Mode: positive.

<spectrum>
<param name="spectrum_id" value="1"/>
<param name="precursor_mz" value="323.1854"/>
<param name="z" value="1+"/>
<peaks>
<peak Mz="81.0701" ab="0.264" ann="C6H9+"/>
<peak Mz="93.0700" ab="0.334" ann="C7H9+"/>
<peak Mz="95.0856" ab="0.374" ann="C7H11+"/>
<peak Mz="105.0701" ab="0.227" ann="C8H9+"/>
<peak Mz="107.0856" ab="0.376" ann="C8H11+"/>
<peak Mz="109.0649" ab="0.315" ann="C7H9O+"/>
<peak Mz="109.1013" ab="0.365" ann="C8H13+"/>
<peak Mz="119.0857" ab="0.385" ann="C9H11+"/>
<peak Mz="121.0650" ab="0.262" ann="C8H9O+"/>
<peak Mz="121.1012" ab="0.337"/>
<peak Mz="123.0805" ab="0.323" ann="C8H11O+"/>
<peak Mz="131.0856" ab="0.246" ann="C10H11+"/>
<peak Mz="133.1013" ab="0.311" ann="C10H13+"/>
<peak Mz="135.0805" ab="0.290" ann="C9H11O+"/>
<peak Mz="145.1012" ab="0.327" ann="C11H13+"/>
<peak Mz="149.0964" ab="0.225" ann="C10H13O+"/>
<peak Mz="157.1012" ab="0.232" ann="C12H13+"/>
<peak Mz="159.1170" ab="0.322" ann="C12H15+"/>
<peak Mz="161.0963" ab="0.230" ann="C11H13O+"/>
<peak Mz="171.1171" ab="0.257" ann="C13H15+"/>
<peak Mz="173.1326" ab="0.224" ann="C13H17+"/>
<peak Mz="175.1124" ab="0.228" ann="C12H15O+"/>
<peak Mz="189.1273" ab="0.222" ann="C13H17O+"/>
<peak Mz="209.0810" ab="0.693" ann="C11H13O4+"/>
<peak Mz="217.1228" ab="0.383" ann="C14H17O2+"/>
<peak Mz="245.1173" ab="0.270" ann="C15H17O3+ (loss of C3H10O2)"/>
<peak Mz="245.1539" ab="0.266" ann="C16H21O2+ (loss of C2H6O3)"/>
<peak Mz="247.1334" ab="0.285" ann="C15H19O3+ (loss of C3H8O2)"/>
<peak Mz="259.1696" ab="0.387" ann="C17H23O2+ (loss of CH2O2 + H2O)"/>
<peak Mz="263.1277" ab="0.287" ann="C15H19O4+ (loss of C3H8O)"/>
<peak Mz="265.1438" ab="0.219" ann="C15H21O4+ (loss of C3H6O)"/>
<peak Mz="287.1284" ab="0.240"/>
<peak Mz="287.1647" ab="0.497" ann="C18H23O3+ (loss of 2 H2O)"/>
<peak Mz="305.1385" ab="0.397"/>
<peak Mz="305.1750" ab="0.702" ann="C18H25O4+ (loss of H2O)"/>
<peak Mz="323.1863" ab="1.000" ann="C18H27O5+ (precursor)"/>
</peaks>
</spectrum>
Composition C18H27O5+; not identified further. It comes off at 431 s.

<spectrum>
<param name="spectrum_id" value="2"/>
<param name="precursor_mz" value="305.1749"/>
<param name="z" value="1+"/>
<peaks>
<peak Mz="81.0701" ab="0.315" ann="C6H9+"/>
<peak Mz="83.0494" ab="0.176" ann="C5H7O+"/>
<peak Mz="93.0699" ab="0.240" ann="C7H9+"/>
<peak Mz="95.0856" ab="0.354" ann="C7H11+"/>
<peak Mz="105.0700" ab="0.230" ann="C8H9+"/>
<peak Mz="107.0857" ab="0.309" ann="C8H11+"/>
<peak Mz="109.0648" ab="0.297" ann="C7H9O+"/>
<peak Mz="109.1013" ab="0.299" ann="C8H13+"/>
<peak Mz="119.0856" ab="0.300" ann="C9H11+"/>
<peak Mz="121.1013" ab="0.269"/>
<peak Mz="131.0854" ab="0.218" ann="C10H11+"/>
<peak Mz="133.1013" ab="0.230" ann="C10H13+"/>
<peak Mz="143.0854" ab="0.199" ann="C11H11+"/>
<peak Mz="145.1013" ab="0.312" ann="C11H13+"/>
<peak Mz="157.1013" ab="0.248" ann="C12H13+"/>
<peak Mz="159.1170" ab="0.314" ann="C12H15+"/>
<peak Mz="161.0963" ab="0.213" ann="C11H13O+"/>
<peak Mz="171.1170" ab="0.291" ann="C13H15+"/>
<peak Mz="173.1324" ab="0.183" ann="C13H17+"/>
<peak Mz="175.1118" ab="0.198" ann="C12H15O+"/>
<peak Mz="185.0964" ab="0.174" ann="C13H13O+"/>
<peak Mz="185.1324" ab="0.245" ann="C14H17+"/>
<peak Mz="199.1118" ab="0.249" ann="C14H15O+"/>
<peak Mz="213.1276" ab="0.205" ann="C15H17O+ (loss of C3H8O3)"/>
<peak Mz="227.1070" ab="0.174" ann="C15H15O2+ (loss of C3H10O2)"/>
<peak Mz="227.1431" ab="0.224" ann="C16H19O+ (loss of C2H6O3)"/>
<peak Mz="231.1354" ab="0.183"/>
<peak Mz="241.1226" ab="0.185" ann="C16H17O2+ (loss of C2H8O2)"/>
<peak Mz="241.1586" ab="0.267" ann="C17H21O+ (loss of CH2O2 + H2O)"/>
<peak Mz="245.1538" ab="0.311" ann="C16H21O2+ (loss of C2H4O2)"/>
<peak Mz="259.1328" ab="0.176" ann="C16H19O3+ (loss of C2H6O)"/>
<peak Mz="259.1697" ab="0.272" ann="C17H23O2+ (loss of CH2O2)"/>
<peak Mz="269.1537" ab="0.263" ann="C18H21O2+ (loss of 2 H2O)"/>
<peak Mz="287.1284" ab="0.475"/>
<peak Mz="287.1644" ab="0.596" ann="C18H23O3+ (loss of H2O)"/>
<peak Mz="305.1751" ab="1.000" ann="C18H25O4+ (precursor)"/>
</peaks>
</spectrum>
Composition C18H25O4+; not identified further. It comes off at 432 s.
Chance of each structure for C18H24O4 [M+H]+: C=C1CCC(C2CC(=O)OC2=O)C(=O)CCC2C1CC2(C)C, p=22% | something else, p=78%

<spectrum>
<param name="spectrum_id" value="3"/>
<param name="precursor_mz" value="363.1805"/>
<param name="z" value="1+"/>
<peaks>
<peak Mz="81.0701" ab="0.284" ann="C6H9+"/>
<peak Mz="83.0493" ab="0.205" ann="C5H7O+"/>
<peak Mz="93.0699" ab="0.248" ann="C7H9+"/>
<peak Mz="95.0856" ab="0.320" ann="C7H11+"/>
<peak Mz="105.0699" ab="0.209" ann="C8H9+"/>
<peak Mz="107.0856" ab="0.321" ann="C8H11+"/>
<peak Mz="109.0649" ab="0.231" ann="C7H9O+"/>
<peak Mz="109.1014" ab="0.246" ann="C8H13+"/>
<peak Mz="119.0858" ab="0.329" ann="C9H11+"/>
<peak Mz="121.1013" ab="0.287"/>
<peak Mz="123.0805" ab="0.196" ann="C8H11O+"/>
<peak Mz="133.0650" ab="0.195" ann="C9H9O+"/>
<peak Mz="133.1012" ab="0.265" ann="C10H13+"/>
<peak Mz="137.0962" ab="0.203" ann="C9H13O+"/>
<peak Mz="145.1012" ab="0.317" ann="C11H13+"/>
<peak Mz="149.0964" ab="0.229" ann="C10H13O+"/>
<peak Mz="157.1013" ab="0.276" ann="C12H13+"/>
<peak Mz="159.1171" ab="0.232" ann="C12H15+"/>
<peak Mz="163.1121" ab="0.250" ann="C11H15O+"/>
<peak Mz="171.1170" ab="0.201" ann="C13H15+"/>
<peak Mz="173.0961" ab="0.219" ann="C12H13O+"/>
<peak Mz="189.0546" ab="0.222" ann="C11H9O3+"/>
<peak Mz="257.1535" ab="0.245" ann="C17H21O2+"/>
<peak Mz="267.1382" ab="0.197" ann="C18H19O2+ (loss of C2H8O4)"/>
<peak Mz="271.0970" ab="0.262"/>
<peak Mz="271.1690" ab="0.212" ann="C18H23O2+ (loss of C2H4O4)"/>
<peak Mz="281.1543" ab="0.341" ann="C19H21O2+ (loss of CH6O4)"/>
<peak Mz="285.1488" ab="0.261" ann="C18H21O3+ (loss of C2H6O3)"/>
<peak Mz="299.1643" ab="0.558" ann="C19H23O3+ (loss of CH2O2 + H2O)"/>
<peak Mz="309.1487" ab="0.213" ann="C20H21O3+ (loss of 3 H2O)"/>
<peak Mz="317.1752" ab="0.370" ann="C19H25O4+ (loss of CH2O2)"/>
<peak Mz="327.1593" ab="0.480" ann="C20H23O4+ (loss of 2 H2O)"/>
<peak Mz="327.1971" ab="0.303"/>
<peak Mz="345.1697" ab="0.869" ann="C20H25O5+ (loss of H2O)"/>
<peak Mz="345.2080" ab="0.387"/>
<peak Mz="363.1816" ab="1.000" ann="C20H27O6+ (precursor)"/>
</peaks>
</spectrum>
Composition C20H27O6+; not identified further. It comes off at 432 s.

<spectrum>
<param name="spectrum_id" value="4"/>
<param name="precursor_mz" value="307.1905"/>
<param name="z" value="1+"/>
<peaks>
<peak Mz="109.0649" ab="0.090" ann="C7H9O+"/>
<peak Mz="123.0805" ab="0.130" ann="C8H11O+"/>
<peak Mz="151.0755" ab="1.000" ann="C9H11O2+"/>
<peak Mz="189.1275" ab="0.264" ann="C13H17O+"/>
<peak Mz="207.1380" ab="0.430" ann="C13H19O2+"/>
<peak Mz="231.1382" ab="0.043" ann="C15H19O2+ (loss of C3H8O2)"/>
<peak Mz="249.1488" ab="0.054" ann="C15H21O3+ (loss of C3H6O)"/>
<peak Mz="289.1797" ab="0.088" ann="C18H25O3+ (loss of H2O)"/>
<peak Mz="307.1901" ab="0.204" ann="C18H27O4+ (precursor)"/>
</peaks>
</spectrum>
Composition C18H27O4+; not identified further. It comes off at 435 s.

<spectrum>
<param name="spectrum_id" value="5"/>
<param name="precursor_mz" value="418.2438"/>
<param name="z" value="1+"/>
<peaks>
<peak Mz="83.0493" ab="0.055" ann="C5H7O+"/>
<peak Mz="101.0598" ab="0.213" ann="C5H9O2+"/>
<peak Mz="111.0442" ab="0.485" ann="C6H7O2+"/>
<peak Mz="129.0547" ab="0.542" ann="C6H9O3+"/>
<peak Mz="147.0653" ab="0.302" ann="C6H11O4+"/>
<peak Mz="183.1018" ab="0.256" ann="C10H15O3+"/>
<peak Mz="201.1123" ab="1.000" ann="C10H17O4+"/>
<peak Mz="255.1596" ab="0.054" ann="C14H23O4+"/>
<peak Mz="329.1595" ab="0.110" ann="C16H25O7+ (loss of C4H11NO)"/>
<peak Mz="401.2178" ab="0.267" ann="C20H33O8+ (loss of NH3)"/>
</peaks>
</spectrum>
Composition C20H36NO8+; not identified further. It comes off at 435 s.

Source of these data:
Source given for the study: environmental samples
Instrument: Q Exactive
Study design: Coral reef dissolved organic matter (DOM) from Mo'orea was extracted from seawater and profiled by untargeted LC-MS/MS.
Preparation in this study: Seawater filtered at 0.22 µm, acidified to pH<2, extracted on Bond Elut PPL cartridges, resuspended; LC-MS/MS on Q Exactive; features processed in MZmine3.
Method: Q Exactive LC-MS/MS, PPL extract
Material: seawater DOM (PPL extract)
Setting: coral reef, Mo'orea
Study: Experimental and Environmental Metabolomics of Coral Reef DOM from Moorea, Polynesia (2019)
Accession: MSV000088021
